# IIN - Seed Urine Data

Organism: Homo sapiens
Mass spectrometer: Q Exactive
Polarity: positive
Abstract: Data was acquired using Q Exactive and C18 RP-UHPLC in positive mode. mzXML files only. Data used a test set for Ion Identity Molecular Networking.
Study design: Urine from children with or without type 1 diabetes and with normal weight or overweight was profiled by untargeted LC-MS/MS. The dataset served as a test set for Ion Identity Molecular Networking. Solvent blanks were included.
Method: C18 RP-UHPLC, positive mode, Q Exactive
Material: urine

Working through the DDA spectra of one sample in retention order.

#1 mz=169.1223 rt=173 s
**strong (>33%)** 141.1274 [C9H17O+ loss of CO] 81.0700 [C6H9+ loss of C4H8O2] 71.0858 [C5H11+ loss of C5H6O2] 71.0494 [C4H7O+ loss of C6H10O]
**medium (8-33%)** 151.1118 [C10H15O+ loss of H2O] 133.1012 [C10H13+ loss of 2 H2O] 123.1168 [C9H15+ loss of CH2O2] 109.1012 [C8H13+ loss of C2H4O2] 107.0855 [C8H11+ loss of C2H6O2] 105.0699 [C8H9+ loss of C2H8O2] 99.0805 [C6H11O+ loss of C4H6O] 95.0855 [C7H11+ loss of C3H6O2] 69.0702 [C5H9+] 67.0546 [C5H7+]
**weak (<8%)** 169.1220 [C10H17O2+ precursor] 142.1309 123.0805 [C8H11O+ loss of C2H6O] 109.0648 [C7H9O+ loss of C3H8O] 100.0757 95.0492 93.0699 [C7H9+ loss of C3H8O2] 91.0542 [C7H7+ loss of C3H10O2] 85.1012 85.0649 85.0285 [C4H5O2+ loss of C6H12] 79.0544 [C6H7+ loss of C4H10O2] 57.0704 55.0547 [C4H7+]
Result: The ion is C10H17O2+. Confidence 1.00.

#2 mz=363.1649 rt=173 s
**strong (>33%)** 169.1224 [C10H17O2+] 141.1274 [C9H17O+]
**medium (8-33%)** 151.1118 [C10H15O+] 133.1012 [C10H13+] 109.1012 [C8H13+]
**weak (<8%)** 187.1329 [C10H19O3+] 170.1258 153.1274 142.1309 123.1167 [C9H15+] 107.0855 [C8H11+] 105.0699 99.0805 [C6H11O+] 91.0543 85.0285 81.0700 [C6H9+] 71.0858 71.0495 [C4H7O+] 69.0702 67.0546
Result: Ion C16H27O9+, likely [M+H]+ of C16H26O9; structure open. Confidence 0.86.

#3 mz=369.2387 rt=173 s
**strong (>33%)** 369.2388 [C19H33N2O5+ precursor] 169.1336 [C9H17N2O+] 100.0757 [C5H10NO+]
**medium (8-33%)** 103.0389 [C4H7O3+]
**weak (<8%)** 270.1707 193.1200 177.0549 [C10H9O3+] 175.1477 170.1370 144.0653 133.1009 101.0789 85.0285 84.0808
Result: Ion formula probably C19H33N2O5+. Confidence 0.90.

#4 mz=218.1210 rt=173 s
**strong (>33%)** 141.0910 [C8H13O2+ loss of C2H7NS] 125.0961 [C8H13O+ loss of C2H7NOS] 123.0804 [C8H11O+ loss of C2H9NOS] 97.1012 [C7H13+] 95.0855 [C7H11+] 81.0700 [C6H9+] 76.0395 [C2H6NO2+]
**medium (8-33%)** 201.1123 201.0939 [C10H17O2S+ loss of NH3] 200.1284 173.0624 [C8H13O2S+ loss of C2H7N] 165.0910 159.1167 137.0961 [C9H13O+ loss of CH7NOS] 113.0420 [C6H9S+] 107.0855 [C8H11+] 99.0806 [C6H11O+] 93.0698 [C7H9+] 83.0857 [C6H11+] 69.0701 [C5H9+] 67.0545 [C5H7+] 55.0547 [C4H7+]
**weak (<8%)** 183.1017 119.0853 [C9H11+ loss of CH9NO2S] 105.0699 [C8H9+] 97.0649 [C6H9O+] 79.0543 [C6H7+] 55.0183 [C3H3O+]
Result: Ion formula probably C10H20NO2S+. Confidence 0.68.

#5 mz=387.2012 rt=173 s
**strong (>33%)** 99.0805 [C6H11O+]
**medium (8-33%)** 387.2036 [C19H31O8+ precursor] 211.1693 [C13H23O2+] 193.1587 [C13H21O+] 175.1482 [C13H19+] 155.1067 [C9H15O2+] 137.0962 [C9H13O+] 135.1169 [C10H15+] 133.1012 [C10H13+] 109.1012 [C8H13+] 107.0856 [C8H11+] 95.0855 [C7H11+] 93.0699 [C7H9+]
**weak (<8%)** 211.1311 165.1640 [C12H21+] 141.0183 [C6H5O4+] 125.0961 123.1168 [C9H15+] 121.1012 [C9H13+] 119.0856 [C9H11+] 113.0961 113.0233 100.0838 99.0441 95.0492 85.0649 85.0285 [C4H5O2+] 81.0701 [C6H9+]
Result: The ion is C19H31O8+. Possibly formed in the source. Confidence 0.99.

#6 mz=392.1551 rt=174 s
**strong (>33%)** 181.0860 [C10H13O3+] 163.0754 [C10H11O2+]
**medium (8-33%)** 199.0965 [C10H15O4+] 135.0804 [C9H11O+] 107.0855 [C8H11+]
**weak (<8%)** 182.0893 164.0788 149.0235 85.0285
Result: Ion C16H26NO10+, likely [M+NH4]+ of C16H22O10; structure open. Confidence 0.99.
Structure candidates for C16H22O10 [M+NH4]+, most likely first: 13% CC(=CC1C(C(=O)OC2OC(C(=O)O)C(O)C(O)C2O)C1(C)C)C(=O)O; 87% something else

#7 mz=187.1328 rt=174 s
**strong (>33%)** 141.1274 [C9H17O+ loss of CH2O2]
**medium (8-33%)** 169.1224 [C10H17O2+ loss of H2O] 133.1012 [C10H13+ loss of 3 H2O] 123.1168 [C9H15+ loss of CH2O2 + H2O] 109.1012 [C8H13+ loss of C2H6O3] 99.0804 [C6H11O+ loss of C4H8O2] 81.0700 [C6H9+] 71.0858 [C5H11+] 71.0494 67.0546 [C5H7+]
**weak (<8%)** 151.1118 [C10H15O+ loss of 2 H2O] 151.0754 142.1308 123.0805 107.0856 [C8H11+ loss of C2H8O3] 105.0699 95.0855 [C7H11+ loss of C3H8O3] 93.0699 [C7H9+ loss of C3H10O3] 91.0542 69.0702 [C5H9+] 55.0547
Result: Level 3: related to the [M+H-H2O]+ ion of Sebacic acid, O=C(O)CCCCCCCCC(=O)O, with +H2 (+2.0157 Da). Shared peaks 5, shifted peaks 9. Ion formula C10H19O3+. Most simply two more hydrogens (a reduced form), position undetermined. The link is tentative.

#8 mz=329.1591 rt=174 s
**strong (>33%)** 159.1168 [C12H15+] 147.1168 [C11H15+] 145.1012 [C11H13+] 133.1011 [C10H13+] 109.1012 [C8H13+] 107.0855 [C8H11+] 105.0699 [C8H9+] 85.0285 [C4H5O2+]
**medium (8-33%)** 311.1480 [C16H23O6+ loss of H2O] 293.1377 [C16H21O5+ loss of 2 H2O] 275.1275 [C16H19O4+ loss of 3 H2O] 247.1326 [C15H19O3+ loss of CH6O4] 229.1222 [C15H17O2+] 201.1273 [C14H17O+] 199.0600 [C9H11O5+] 183.1168 [C14H15+] 181.1222 [C11H17O2+] 175.1118 [C12H15O+] 163.1118 [C11H15O+] 157.1012 [C12H13+] 149.1326 [C11H17+] 139.1117 [C9H15O+] 135.1167 [C10H15+] 121.1011 [C9H13+] 119.0855 [C9H11+] 93.0699 [C7H9+] 81.0700 [C6H9+] 81.0336 [C5H5O+]
Result: The ion is C16H25O7+. Confidence 0.98.

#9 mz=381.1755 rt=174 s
**strong (>33%)** 169.1223 [C10H17O2+] 141.1273 [C9H17O+]
**medium (8-33%)** 187.1328 [C10H19O3+] 151.1118 [C10H15O+] 133.1012 [C10H13+] 123.1168 [C9H15+] 109.1012 [C8H13+]
**weak (<8%)** 170.1257 141.0182 [C6H5O4+] 124.1203 107.0855 [C8H11+] 105.0698 93.0699 91.0541 81.0700 [C6H9+] 71.0494 69.0702 67.0545
Result: Ion C16H29O10+, likely [M+H]+ of C16H28O10; structure open. Confidence 0.98.

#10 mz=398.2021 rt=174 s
**strong (>33%)** 169.1223 [C10H17O2+] 141.1273 [C9H17O+]
**medium (8-33%)** 187.1329 [C10H19O3+] 151.1118 [C10H15O+] 133.1012 [C10H13+] 109.1012 [C8H13+]
**weak (<8%)** 223.0943 221.0784 205.1436 [C10H21O4+] 170.1257 141.0182 [C6H5O4+] 123.1169 107.0855 81.0700
Result: Ion C16H32NO10+, likely [M+NH4]+ of C16H28O10; structure open. Confidence 0.98.

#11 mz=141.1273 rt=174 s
**strong (>33%)** 141.1275 [C9H17O+ precursor] 99.0805 [C6H11O+ loss of C3H6] 95.0855 [C7H11+ loss of C2H6O] 81.0700 [C6H9+ loss of C3H8O] 71.0858 [C5H11+ loss of C4H6O] 71.0494 [C4H7O+ loss of C5H10]
**medium (8-33%)** 123.1167 [C9H15+ loss of H2O] 123.0805 112.0869 98.0236 95.0128 85.0760 67.0546 [C5H7+ loss of C4H10O]
**weak (<8%)** 116.9975 113.9636 107.0289 98.0713 96.0809 95.0494 89.0186 85.0649 85.0288 79.0545 77.0130 72.0893 69.0703 [C5H9+ loss of C4H8O] 57.0704 [C4H9+ loss of C5H8O] 55.0547 [C4H7+ loss of C5H10O]
Result: The ion is C9H17O+. Possibly formed in the source. Confidence 0.99.

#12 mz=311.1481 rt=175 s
**strong (>33%)** 311.1481 [C16H23O6+ precursor] 293.1381 [C16H21O5+ loss of H2O] 247.1329 [C15H19O3+ loss of CH2O2 + H2O] 229.1224 [C15H17O2+ loss of CH6O4] 211.1118 [C15H15O+] 201.1274 [C14H17O+] 183.1167 [C14H15+] 175.1119 [C12H15O+] 163.1119 [C11H15O+] 159.1169 [C12H15+] 157.1012 [C12H13+] 149.1326 [C11H17+] 147.1169 [C11H15+] 145.1012 [C11H13+] 135.1169 [C10H15+] 133.1012 [C10H13+] 121.1012 [C9H13+] 119.0855 [C9H11+] 109.1012 [C8H13+] 107.0855 [C8H11+] 105.0699 [C8H9+] 93.0699 [C7H9+] 81.0700 [C6H9+]
**medium (8-33%)** 275.1277 [C16H19O4+ loss of 2 H2O] 187.1118 [C13H15O+] 177.1275 [C12H17O+] 143.0856 [C11H11+] 131.0854 [C10H11+]
Result: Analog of Burrodin (C=C1C(=O)OC2CC(C)C3C(O)CC(=O)C3(C)CC12); mass difference +46.0055, +CH2O2. (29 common, 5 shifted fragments) Ion C16H23O6+, neutral C16H22O6. Treat the relationship as a lead only. Possibly an in-source product of 8.

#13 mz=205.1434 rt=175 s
**strong (>33%)** 141.1274 [C9H17O+ loss of CH2O2 + H2O] 133.1012 [C10H13+ loss of H8O4] 109.1012 [C8H13+ loss of C2H8O4]
**medium (8-33%)** 169.1223 [C10H17O2+ loss of 2 H2O] 151.1118 [C10H15O+ loss of 3 H2O] 107.0856 [C8H11+ loss of C2H10O4] 105.0699 [C8H9+] 99.0804 [C6H11O+] 81.0701 [C6H9+] 71.0494 [C4H7O+] 69.0702 [C5H9+] 67.0546 [C5H7+]
**weak (<8%)** 188.0704 146.0601 142.1309 134.1045 123.1168 [C9H15+ loss of CH6O4] 123.0806 113.0600 109.0648 95.0855 [C7H11+] 93.0699 [C7H9+] 91.0543 [C7H7+] 85.0649 85.0285 [C4H5O2+] 83.0493 71.0858 [C5H11+] 55.0547
Result: Ion C10H21O4+, likely [M+H]+ of C10H20O4; structure open. Confidence 0.95.

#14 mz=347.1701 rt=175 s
**strong (>33%)** 311.1483 [C16H23O6+ loss of 2 H2O] 293.1377 [C16H21O5+ loss of 3 H2O] 201.1272 [C14H17O+] 159.1169 [C12H15+] 153.1275 [C10H17O+] 149.1326 [C11H17+] 147.1169 [C11H15+] 145.1012 [C11H13+] 141.0182 [C6H5O4+] 135.1168 [C10H15+] 133.1011 [C10H13+] 121.1011 [C9H13+] 119.0855 [C9H11+] 109.1012 [C8H13+] 107.0855 [C8H11+] 105.0699 [C8H9+] 97.0284 [C5H5O2+] 93.0699 [C7H9+] 81.0700 [C6H9+] 81.0337 [C5H5O+]
**medium (8-33%)** 275.1274 [C16H19O4+ loss of H8O4] 247.1328 [C15H19O3+] 219.1381 [C14H19O2+] 181.1223 [C11H17O2+] 177.1275 [C12H17O+] 175.1116 [C12H15O+] 121.0648 [C8H9O+] 95.0855 [C7H11+]
Result: The ion is C16H27O8+. Confidence 0.93.

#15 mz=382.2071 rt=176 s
**strong (>33%)** 311.1481 [C16H23O6+ loss of H9NO3] 293.1380 [C16H21O5+ loss of H11NO4] 171.1382 [C10H19O2+] 170.1257 169.1223 [C10H17O2+] 153.1274 [C10H17O+] 141.1273 [C9H17O+] 141.0182 [C6H5O4+] 135.1168 [C10H15+] 133.1012 [C10H13+] 109.1012 [C8H13+]
**medium (8-33%)** 329.1593 [C16H25O7+ loss of 2 H2O + NH3] 275.1274 219.1382 [C14H19O2+] 207.0988 199.0600 [C9H11O5+] 159.1170 [C12H15+] 151.1118 [C10H15O+] 147.1169 [C11H15+] 145.1013 [C11H13+] 124.1201 123.1168 [C9H15+] 107.0856 [C8H11+] 105.0699 [C8H9+] 97.0648 [C6H9O+] 95.0855 [C7H11+] 93.0699 [C7H9+] 81.0700 [C6H9+]
Result: Ion C16H32NO9+, likely [M+NH4]+ of C16H28O9; structure open. Confidence 0.96.

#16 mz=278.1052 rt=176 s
**strong (>33%)** 172.0791 [C8H14NOS+] 146.0271 [C5H8NO2S+] 118.0321 [C4H8NOS+] 97.0648 [C6H9O+] 76.0218 [C2H6NS+]
**medium (8-33%)** 232.1002 [C10H18NO3S+ loss of CH2O2] 219.0687 [C9H15O4S+ loss of C2H5NO] 218.0846 [C9H16NO3S+ loss of C2H4O2] 214.0897 [C10H16NO2S+ loss of CH2O2 + H2O] 196.0791 [C10H14NOS+ loss of CH6O4] 190.0896 [C8H16NO2S+ loss of C3H4O3] 130.0500 [C5H8NO3+] 115.0754 [C6H11O2+] 84.0445 [C4H6NO+] 69.0702 [C5H9+] 55.0184 [C3H3O+]
**weak (<8%)** 260.0952 259.1444 236.0951 [C9H18NO4S+ loss of C2H2O] 175.0869 127.0577 122.0269 120.0809 102.0550 [C4H8NO2+] 91.0543 [C7H7+] 88.0394 [C3H6NO2+] 87.0264 [C4H7S+] 73.0651
Result: Ion C11H20NO5S+, likely [M+H]+ of C11H19NO5S; structure open. Class: Carboxylic acids and derivatives. Confidence 1.00.
Structure candidates for C11H19NO5S [M+H]+, most likely first: 12% 6-(2-acetamido-2-carboxyethyl)sulfanylhexanoic acid, CC(=O)NC(CSCCCCCC(=O)O)C(=O)O; 12% CCCC(CC(=O)O)SCC(NC(C)=O)C(=O)O (in silico); 76% something else

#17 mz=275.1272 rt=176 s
**strong (>33%)** 275.1270 [C16H19O4+ precursor] 257.1168 [C16H17O3+ loss of H2O] 229.1223 [C15H17O2+ loss of CH2O2] 211.1120 [C15H15O+ loss of CH2O2 + H2O] 199.1118 [C14H15O+ loss of C2H4O3] 183.1169 [C14H15+ loss of C2H4O4] 175.1118 [C12H15O+] 159.1169 [C12H15+] 157.1015 [C12H13+] 145.1010 [C11H13+] 143.0854 [C11H11+] 133.1013 [C10H13+] 119.0857 [C9H11+] 105.0698 [C8H9+] 93.0700 [C7H9+] 81.0700 [C6H9+]
**medium (8-33%)** 239.1068 [C16H15O2+ loss of 2 H2O] 221.1540 201.1278 [C14H17O+ loss of C2H2O3] 193.1224 [C12H17O2+ loss of C4H2O2] 193.1015 [C15H13+ loss of CH6O4] 187.1116 [C13H15O+ loss of C3H4O3] 185.1325 [C14H17+ loss of C2H2O4] 170.0598 169.1011 [C13H13+] 131.0854 [C10H11+] 107.0856 [C8H11+] 95.0855 [C7H11+]
Result: The ion is C16H19O4+. Confidence 0.99. May be an in-source fragment of 12.

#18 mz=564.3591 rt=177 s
**strong (>33%)** 133.0859 [C6H13O3+ (piece *CCOCCOCCO)] 89.0598 [C4H9O2+ (piece *CCOCCO)]
**medium (8-33%)** 177.1122 [C8H17O4+ (piece *CCOCCOCCOCCO)] 87.0441 [C4H7O2+]
**weak (<8%)** 547.3318 [C24H51O13+ loss of NH3] 447.3464 221.1385 [C10H21O5+ (piece *CCOCCOCCOCCOCCO)] 175.0964 [C8H15O4+] 131.0703 [C6H11O3+] 107.0702
Result: Level 2: dodecaethylene glycol | C24H50O13 | [M+NH4]+ | OCCOCCOCCOCCOCCOCCOCCOCCOCCOCCOCCOCCO. Belongs to Organooxygen compounds.

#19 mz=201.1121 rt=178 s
**strong (>33%)** 201.1120 [C10H17O4+ precursor] 137.0961 [C9H13O+ loss of CH2O2 + H2O] 119.0855 [C9H11+ loss of CH6O4]
**medium (8-33%)** 165.0911 [C10H13O2+ loss of 2 H2O] 155.1067 [C9H15O2+ loss of CH2O2] 147.0804 [C10H11O+ loss of 3 H2O] 109.1012 [C8H13+ loss of C2H4O4] 101.0233 95.0855 [C7H11+] 93.0699 [C7H9+] 91.0542 [C7H7+]
**weak (<8%)** 183.1019 [C10H15O3+ loss of H2O] 138.0994 123.0802 [C8H11O+ loss of C2H6O3] 120.0889 81.0700 [C6H9+] 67.0546 [C5H7+] 55.0183 [C3H3O+]
Result: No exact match. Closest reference: Azelaic acid, O=C(O)CCCCCCCC(=O)O ([M+H]+ 189.1121), shifted by +12.0000 (+C). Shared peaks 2, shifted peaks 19. So [M+H]+ of C10H16O4. The scaffold is a hypothesis.

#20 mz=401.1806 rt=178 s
**strong (>33%)** 225.1482 [C13H21O3+] 207.1380 [C13H19O2+] 189.1273 [C13H17O+] 165.1274 [C11H17O+] 165.0911 [C10H13O2+]
**medium (8-33%)** 196.0800 195.0764 191.1066 [C12H15O2+] 179.1430 [C12H19O+] 167.1065 [C10H15O2+] 161.1326 [C12H17+] 161.0961 [C11H13O+] 153.0910 [C9H13O2+] 151.0753 [C9H11O2+] 149.0963 [C10H13O+] 147.1170 [C11H15+] 145.1013 [C11H13+] 141.0183 [C6H5O4+] 137.0961 [C9H13O+] 125.0710 123.0804 [C8H11O+] 121.1014 [C9H13+] 119.0857 [C9H11+] 114.0663 109.1010 [C8H13+] 95.0855 [C7H11+] 89.0597 [C4H9O2+] 85.0285 [C4H5O2+]
Result: Ion C19H29O9+, likely [M+H]+ of C19H28O9; structure open. Confidence 0.92.

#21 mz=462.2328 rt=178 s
**strong (>33%)** 286.2009 [C15H28NO4+] 85.0285 [C4H5O2+]
**medium (8-33%)** 462.2336 [C21H36NO10+ precursor] 227.1280 [C12H19O4+] 60.0812 [C3H10N+]
**weak (<8%)** 444.2236 287.2042 251.1276 205.1226 203.0704 147.0802 144.1019 141.0184 125.0961 97.1012 [C7H13+]
Result: The ion is C21H36NO10+. Class: Fatty Acyls. Confidence 0.99.

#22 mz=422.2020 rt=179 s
**strong (>33%)** 211.1331 [C12H19O3+] 193.1223 [C12H17O2+] 175.1117 [C12H15O+] 147.1169 [C11H15+] 133.1012 [C10H13+] 99.0441 [C5H7O2+]
**medium (8-33%)** 246.1118 229.1434 [C12H21O4+] 169.1223 [C10H17O2+] 167.1066 [C10H15O2+] 165.1278 [C11H17O+] 151.1120 [C10H15O+] 141.0183 [C6H5O4+] 131.0857 [C10H11+] 123.1169 [C9H15+] 123.0804 [C8H11O+] 121.1013 [C9H13+] 119.0856 [C9H11+] 109.1013 [C8H13+] 107.0856 [C8H11+] 105.0699 [C8H9+] 97.0648 [C6H9O+] 95.0855 [C7H11+] 93.0699 [C7H9+] 85.0286 [C4H5O2+] 81.0700 [C6H9+] 71.0495 [C4H7O+] 61.0400
Result: Ion C18H32NO10+, likely [M+NH4]+ of C18H28O10; structure open. Confidence 0.79.
